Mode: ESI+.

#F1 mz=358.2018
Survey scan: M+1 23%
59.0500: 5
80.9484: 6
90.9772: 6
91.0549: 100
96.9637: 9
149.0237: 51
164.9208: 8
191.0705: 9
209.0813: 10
Ion C21H28NO4+, likely [M+NH4]+ of C21H24O4; structure open. Class: Benzene and substituted derivatives. It comes off at 99 s. Energy setting: 27.5.
Peak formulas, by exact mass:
209.0813: C11H13O4+ (C10H15N lost)
191.0705: C11H11O3+ (C10H17NO lost)
149.0237: C8H5O3+
91.0549: C7H7+
59.0500: C3H7O+
Ranked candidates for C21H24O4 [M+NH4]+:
0.11 1-O-butyl 2-O-(1-phenylpropyl) benzene-1,2-dicarboxylate, CCCCOC(=O)c1ccccc1C(=O)OC(CC)c1ccccc1
0.06 1-O-butyl 2-O-(3-phenylpropyl) benzene-1,2-dicarboxylate, CCCCOC(=O)c1ccccc1C(=O)OCCCc1ccccc1
0.03 1-O-butyl 3-O-(3-phenylpropyl) benzene-1,3-dicarboxylate, CCCCOC(=O)c1cccc(C(=O)OCCCc2ccccc2)c1
0.80 something else

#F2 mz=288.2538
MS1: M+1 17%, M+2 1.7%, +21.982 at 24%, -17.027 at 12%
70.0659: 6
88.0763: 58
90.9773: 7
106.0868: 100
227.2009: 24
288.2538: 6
Level 2: Lauryl diethanolamide | C16H33NO3 | [M+H]+ | CCCCCCCCCCCC(=O)N(CCO)CCO Chain, branch and double-bond positions are not determined. (Lipids and lipid-like molecules > Fatty Acyls). It comes off at 100 s. Energy setting: 27.5.
Peak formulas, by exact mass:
288.2538: precursor
227.2009: C14H27O2+ (C2H7NO lost)
106.0868: C4H12NO2+ (C12H22O lost)
88.0763: C4H10NO+
70.0659: C4H8N+

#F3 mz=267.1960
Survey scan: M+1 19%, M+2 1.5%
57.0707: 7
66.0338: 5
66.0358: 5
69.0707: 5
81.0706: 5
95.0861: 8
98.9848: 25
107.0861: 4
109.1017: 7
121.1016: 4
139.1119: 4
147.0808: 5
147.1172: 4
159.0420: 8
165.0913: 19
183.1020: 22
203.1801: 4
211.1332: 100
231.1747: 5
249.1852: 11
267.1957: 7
Composition C16H27O3+; not identified further. It comes off at 100 s. Energy setting: 27.5.
Peak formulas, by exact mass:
267.1957: precursor
249.1852: C16H25O2+ (H2O lost)
231.1747: C16H23O+ (2 H2O lost)
211.1332: C12H19O3+ (C4H8 lost)
203.1801: C15H23+ (CH2O2 + H2O lost)
183.1020: C10H15O3+ (C6H12 lost)
165.0913: C10H13O2+ (C6H14O lost)
147.1172: C11H15+ (C5H12O3 lost)
139.1119: C9H15O+ (C7H12O2 lost)
121.1016: C9H13+ (C7H14O3 lost)
109.1017: C8H13+ (C8H14O3 lost)
107.0861: C8H11+ (C8H16O3 lost)
95.0861: C7H11+ (C9H16O3 lost)
81.0706: C6H9+ (C10H18O3 lost)
69.0707: C5H9+ (C11H18O3 lost)
57.0707: C4H9+

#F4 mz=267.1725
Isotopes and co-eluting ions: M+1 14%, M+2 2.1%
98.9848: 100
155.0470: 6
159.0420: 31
[M+H]+ of Tributyl phosphate (C12H27O4P); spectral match. CCCCOP(=O)(OCCCC)OCCCC. Belongs to Organic phosphoric acids and derivatives. It comes off at 110 s. Energy setting: 27.5.
Peak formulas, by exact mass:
155.0470: C4H12O4P+ (C8H16 lost)
98.9848: H4O4P+ (C12H24 lost)

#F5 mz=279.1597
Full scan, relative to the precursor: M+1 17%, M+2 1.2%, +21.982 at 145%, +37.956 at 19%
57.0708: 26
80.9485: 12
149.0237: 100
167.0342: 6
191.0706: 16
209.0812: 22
Ion C16H23O4+, likely [M+H]+ of C16H22O4; structure open. Class: Benzene and substituted derivatives. It comes off at 110 s. Energy setting: 27.5.
Peak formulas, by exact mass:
209.0812: C11H13O4+ (C5H10 lost)
191.0706: C11H11O3+ (C5H12O lost)
167.0342: C8H7O4+ (C8H16 lost)
149.0237: C8H5O3+ (C8H18O lost)
57.0708: C4H9+
Ranked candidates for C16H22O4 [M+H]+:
0.06 2-O-pentan-2-yl 1-O-propyl benzene-1,2-dicarboxylate, CCCOC(=O)c1ccccc1C(=O)OC(C)CCC
0.04 Dibutyl phthalate, CCCCOC(=O)c1ccccc1C(=O)OCCCC
0.03 Diisobutyl phthalate, CC(C)COC(=O)c1ccccc1C(=O)OCC(C)C
0.87 something else

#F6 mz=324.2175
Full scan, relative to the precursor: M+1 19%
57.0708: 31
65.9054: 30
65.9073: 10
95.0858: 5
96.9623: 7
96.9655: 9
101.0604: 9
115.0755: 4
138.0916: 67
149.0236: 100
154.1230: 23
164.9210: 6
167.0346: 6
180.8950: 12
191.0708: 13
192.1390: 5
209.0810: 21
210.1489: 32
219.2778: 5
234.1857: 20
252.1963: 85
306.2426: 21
Composition C18H30NO4+; not identified further. It comes off at 110 s. Energy setting: 27.5.
Peak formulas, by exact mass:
252.1963: C15H26NO2+ (C3H4O2 lost)
234.1857: C15H24NO+ (C3H6O3 lost)
210.1489: C12H20NO2+ (C6H10O2 lost)
209.0810: C11H13O4+ (C7H17N lost)
192.1390: C12H18NO+ (C6H12O3 lost)
167.0346: C8H7O4+ (C10H23N lost)
154.1230: C9H16NO+ (C9H14O3 lost)
149.0236: C8H5O3+ (C10H25NO lost)
138.0916: C8H12NO+ (C10H18O3 lost)
115.0755: C6H11O2+
101.0604: C5H9O2+
95.0858: C7H11+
57.0708: C4H9+
Ranked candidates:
0.23 Dipentyl phthalate, CCCCCOC(=O)c1ccccc1C(=O)OCCCCC as [M+NH4]+
0.03 O=C(O)CC1(CNC(=O)OC2C=CCCCCC2)CCCCC1 as [M+H]+ (in silico)
0.74 something else

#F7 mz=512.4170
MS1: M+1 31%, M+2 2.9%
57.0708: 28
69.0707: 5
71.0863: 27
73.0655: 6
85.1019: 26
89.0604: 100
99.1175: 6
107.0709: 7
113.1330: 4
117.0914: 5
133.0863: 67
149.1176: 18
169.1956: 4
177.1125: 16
Level 3: related to the [M+NH4]+ ion of Polidocanol, CCCCCCCCCCCCOCCOCCOCCOCCOCCOCCOCCOCCOCCO, with -C4H8O2 (-88.0524 Da). Formula C26H54O8, [M+NH4]+. The scaffold is a hypothesis. It comes off at 113 s. Energy setting: 27.5.
Peak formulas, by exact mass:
177.1125: C8H17O4+
169.1956: C12H25+
133.0863: C6H13O3+
117.0914: C6H13O2+
113.1330: C8H17+
107.0709: C4H11O3+
99.1175: C7H15+
89.0604: C4H9O2+
85.1019: C6H13+
73.0655: C4H9O+
71.0863: C5H11+
69.0707: C5H9+
57.0708: C4H9+

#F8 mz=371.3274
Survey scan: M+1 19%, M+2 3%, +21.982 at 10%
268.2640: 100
Composition C21H43N2O3+; not identified further. It comes off at 116 s. Energy setting: 27.5.
Peak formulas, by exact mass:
268.2640: C17H34NO+ (C4H9NO2 lost)

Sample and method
Species: Homo sapiens
Mass spectrometer: Thermo Q Exactive Orbitrap
Preparation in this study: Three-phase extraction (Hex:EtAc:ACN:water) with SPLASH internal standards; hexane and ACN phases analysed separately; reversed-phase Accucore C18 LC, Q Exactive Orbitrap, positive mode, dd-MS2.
This injection: clinical group: healthy; material: adipose tissue; extract: acetonitrile phase (polar lipids); extraction phase: ACN; sample source: Gluteal WAT
Data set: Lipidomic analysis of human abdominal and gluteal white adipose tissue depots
